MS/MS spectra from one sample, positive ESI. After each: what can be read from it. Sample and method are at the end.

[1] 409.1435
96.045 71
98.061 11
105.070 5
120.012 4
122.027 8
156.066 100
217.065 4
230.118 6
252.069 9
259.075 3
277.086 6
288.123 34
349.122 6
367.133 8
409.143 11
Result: Composition C19H25N2O6S+; not identified further. Likely class: Carboxylic acids and derivatives. Retention 14.3 min.
Peaks:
  m/z 96.045 C5H6NO+
  m/z 98.061 C5H8NO+
  m/z 105.070 C8H9+
  m/z 122.027 C3H8NO2S+
  m/z 156.066 C7H10NO3+
  m/z 230.118 C14H16NO2+ (C5H9NO4S lost)
  m/z 252.069 C12H14NO3S+ (C7H11NO3 lost)
  m/z 288.123 C16H18NO4+ (C3H7NO2S lost)
  m/z 349.122 C17H21N2O4S+ (C2H4O2 lost)
  m/z 367.133 C17H23N2O5S+ (C2H2O lost)
  m/z 409.143 C19H25N2O6S+ (precursor)

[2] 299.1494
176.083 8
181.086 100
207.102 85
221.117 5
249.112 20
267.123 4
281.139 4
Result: Composition C15H23O6+; not identified further. Likely class: Phenol ethers. Retention 14.4 min.
Peaks:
  m/z 181.086 C10H13O3+ (C5H10O3 lost)
  m/z 207.102 C12H15O3+ (C3H8O3 lost)
  m/z 221.117 C13H17O3+ (C2H6O3 lost)
  m/z 249.112 C14H17O4+ (CH6O2 lost)
  m/z 267.123 C14H19O5+ (CH4O lost)
  m/z 281.139 C15H21O5+ (H2O lost)

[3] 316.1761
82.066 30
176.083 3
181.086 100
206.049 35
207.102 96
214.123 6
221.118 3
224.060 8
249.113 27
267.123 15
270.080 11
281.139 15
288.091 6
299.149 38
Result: Composition C15H26NO6+; not identified further. Likely class: Phenol ethers. Retention 14.4 min.
Peaks:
  m/z 181.086 C10H13O3+ (C5H13NO3 lost)
  m/z 207.102 C12H15O3+ (C3H11NO3 lost)
  m/z 214.123 C14H16NO+ (CH10O5 lost)
  m/z 249.113 C14H17O4+ (CH9NO2 lost)
  m/z 267.123 C14H19O5+ (CH7NO lost)
  m/z 281.139 C15H21O5+ (H2O + NH3 lost)
  m/z 299.149 C15H23O6+ (NH3 lost)

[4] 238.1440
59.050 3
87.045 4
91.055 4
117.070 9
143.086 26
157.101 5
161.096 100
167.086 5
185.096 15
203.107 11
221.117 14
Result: Composition C13H20NO3+; not identified further. Retention 14.4 min.
Peaks:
  m/z 87.045 C4H7O2+ (C9H13NO lost)
  m/z 117.070 C9H9+ (C4H11NO3 lost)
  m/z 143.086 C11H11+ (C2H9NO3 lost)
  m/z 157.101 C12H13+ (CH7NO3 lost)
  m/z 161.096 C11H13O+ (C2H7NO2 lost)
  m/z 167.086 C13H11+ (H9NO3 lost)
  m/z 185.096 C13H13O+ (2 H2O + NH3 lost)
  m/z 203.107 C13H15O2+ (H2O + NH3 lost)
  m/z 221.117 C13H17O3+ (NH3 lost)

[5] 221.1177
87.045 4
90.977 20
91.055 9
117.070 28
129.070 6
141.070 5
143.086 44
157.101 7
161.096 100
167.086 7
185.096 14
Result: Composition C13H17O3+; not identified further. Possibly formed in the source. Retention 14.4 min.
Peaks:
  m/z 87.045 C4H7O2+ (C9H10O lost)
  m/z 91.055 C7H7+ (C6H10O3 lost)
  m/z 117.070 C9H9+ (C4H8O3 lost)
  m/z 129.070 C10H9+ (C3H8O3 lost)
  m/z 141.070 C11H9+ (C2H8O3 lost)
  m/z 143.086 C11H11+ (C2H6O3 lost)
  m/z 157.101 C12H13+ (CH2O2 + H2O lost)
  m/z 161.096 C11H13O+ (C2H4O2 lost)
  m/z 167.086 C13H11+ (3 H2O lost)
  m/z 185.096 C13H13O+ (2 H2O lost)

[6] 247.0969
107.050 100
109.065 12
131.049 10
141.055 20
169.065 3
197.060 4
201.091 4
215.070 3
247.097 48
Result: Likely formula C14H14O4 ([M+H]+, ion C14H15O4+). Retention 14.6 min.
Peaks:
  m/z 107.050 C7H7O+ (C7H8O3 lost)
  m/z 109.065 C7H9O+ (C7H6O3 lost)
  m/z 131.049 C9H7O+ (C5H8O3 lost)
  m/z 141.055 C7H9O3+ (C7H6O lost)
  m/z 247.097 C14H15O4+ (precursor)
Possible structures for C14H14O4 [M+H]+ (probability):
  p-Hydroxykavain, COC1=CC(=O)OC(C=Cc2ccc(O)cc2)C1 0.22
  none of these 0.78

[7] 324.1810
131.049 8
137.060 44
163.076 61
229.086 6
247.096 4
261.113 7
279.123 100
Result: Tentative composition C17H26NO5+. Retention 14.7 min.
Peaks:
  m/z 131.049 C9H7O+ (C8H19NO4 lost)
  m/z 137.060 C8H9O2+ (C9H17NO3 lost)
  m/z 163.076 C10H11O2+ (C7H15NO3 lost)
  m/z 229.086 C14H13O3+ (C3H13NO2 lost)
  m/z 261.113 C15H17O4+ (C2H9NO lost)
  m/z 279.123 C15H19O5+ (C2H7N lost)

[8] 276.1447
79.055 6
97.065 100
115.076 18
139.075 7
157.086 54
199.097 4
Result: Likely formula C12H18O6 ([M+NH4]+, ion C12H22NO6+). Retention 14.7 min.
Peaks:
  m/z 79.055 C6H7+ (C6H15NO6 lost)
  m/z 97.065 C6H9O+ (C6H13NO5 lost)
  m/z 115.076 C6H11O2+ (C6H11NO4 lost)
  m/z 139.075 C8H11O2+ (C4H11NO4 lost)
  m/z 157.086 C8H13O3+ (C4H9NO3 lost)

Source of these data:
Organism or sample type: Piper methysticum
Acquired on: Q Exactive
Study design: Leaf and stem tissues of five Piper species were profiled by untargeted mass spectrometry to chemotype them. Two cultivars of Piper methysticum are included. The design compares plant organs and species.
Run details: strain: Honokane; material: stem
Data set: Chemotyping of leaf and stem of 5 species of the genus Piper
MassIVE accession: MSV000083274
